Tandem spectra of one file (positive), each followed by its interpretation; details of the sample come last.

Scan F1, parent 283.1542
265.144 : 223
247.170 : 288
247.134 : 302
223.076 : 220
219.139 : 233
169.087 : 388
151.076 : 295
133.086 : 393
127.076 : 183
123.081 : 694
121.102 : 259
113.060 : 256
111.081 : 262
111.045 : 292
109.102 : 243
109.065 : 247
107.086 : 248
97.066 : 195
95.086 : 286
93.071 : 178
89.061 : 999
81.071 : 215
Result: Composition C15H23O5+; not identified further. RT 865 s.
Annotated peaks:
- 81.071 = C6H9+
- 89.061 = C4H9O2+
- 93.071 = C7H9+
- 95.086 = C7H11+
- 97.066 = C6H9O+
- 107.086 = C8H11+
- 109.065 = C7H9O+
- 109.102 = C8H13+
- 111.045 = C6H7O2+
- 111.081 = C7H11O+
- 113.060 = C6H9O2+
- 121.102 = C9H13+
- 123.081 = C8H11O+
- 127.076 = C7H11O2+
- 133.086 = C6H13O3+
- 151.076 = C9H11O2+
- 169.087 = C9H13O3+
- 219.139 = C14H19O2+ loss of CH2O2 + H2O
- 247.134 = C15H19O3+ loss of 2 H2O
- 265.144 = C15H21O4+ loss of H2O

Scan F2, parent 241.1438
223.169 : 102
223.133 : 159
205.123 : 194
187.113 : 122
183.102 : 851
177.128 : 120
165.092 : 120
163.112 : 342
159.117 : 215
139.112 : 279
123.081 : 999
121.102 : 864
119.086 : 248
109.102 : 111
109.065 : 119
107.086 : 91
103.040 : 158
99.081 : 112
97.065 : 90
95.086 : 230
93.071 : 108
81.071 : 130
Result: Likely formula C13H20O4 ([M+H]+, ion C13H21O4+). RT 865 s.
Annotated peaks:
- 81.071 = C6H9+
- 93.071 = C7H9+
- 95.086 = C7H11+
- 97.065 = C6H9O+
- 99.081 = C6H11O+
- 103.040 = C4H7O3+
- 107.086 = C8H11+
- 109.065 = C7H9O+
- 109.102 = C8H13+
- 119.086 = C9H11+
- 121.102 = C9H13+
- 123.081 = C8H11O+
- 139.112 = C9H15O+
- 159.117 = C12H15+ loss of CH6O4
- 163.112 = C11H15O+ loss of C2H6O3
- 165.092 = C10H13O2+ loss of C3H8O2
- 177.128 = C12H17O+ loss of CH2O2 + H2O
- 183.102 = C10H15O3+ loss of C3H6O
- 187.113 = C13H15O+ loss of 3 H2O
- 205.123 = C13H17O2+ loss of 2 H2O
- 223.133 = C13H19O3+ loss of H2O

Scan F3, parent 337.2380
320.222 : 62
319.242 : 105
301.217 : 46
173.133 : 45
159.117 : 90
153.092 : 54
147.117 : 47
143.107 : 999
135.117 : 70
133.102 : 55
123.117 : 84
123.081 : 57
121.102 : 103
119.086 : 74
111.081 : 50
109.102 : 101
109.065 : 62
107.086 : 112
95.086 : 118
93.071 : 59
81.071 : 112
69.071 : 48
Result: Composition C20H33O4+; not identified further. RT 865 s.
Annotated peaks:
- 69.071 = C5H9+
- 81.071 = C6H9+
- 93.071 = C7H9+
- 95.086 = C7H11+
- 107.086 = C8H11+
- 109.065 = C7H9O+
- 109.102 = C8H13+
- 111.081 = C7H11O+
- 119.086 = C9H11+
- 121.102 = C9H13+
- 123.081 = C8H11O+
- 123.117 = C9H15+
- 133.102 = C10H13+
- 135.117 = C10H15+
- 143.107 = C8H15O2+
- 147.117 = C11H15+
- 153.092 = C9H13O2+
- 159.117 = C12H15+
- 173.133 = C13H17+
- 301.217 = C20H29O2+ loss of 2 H2O

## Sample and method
Source given for the study: C57BL/6
Acquired on: Q-Exactive
Study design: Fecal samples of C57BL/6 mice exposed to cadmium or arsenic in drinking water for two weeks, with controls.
Sample metadata: method: nanoLC Q-Exactive positive DDA
Project: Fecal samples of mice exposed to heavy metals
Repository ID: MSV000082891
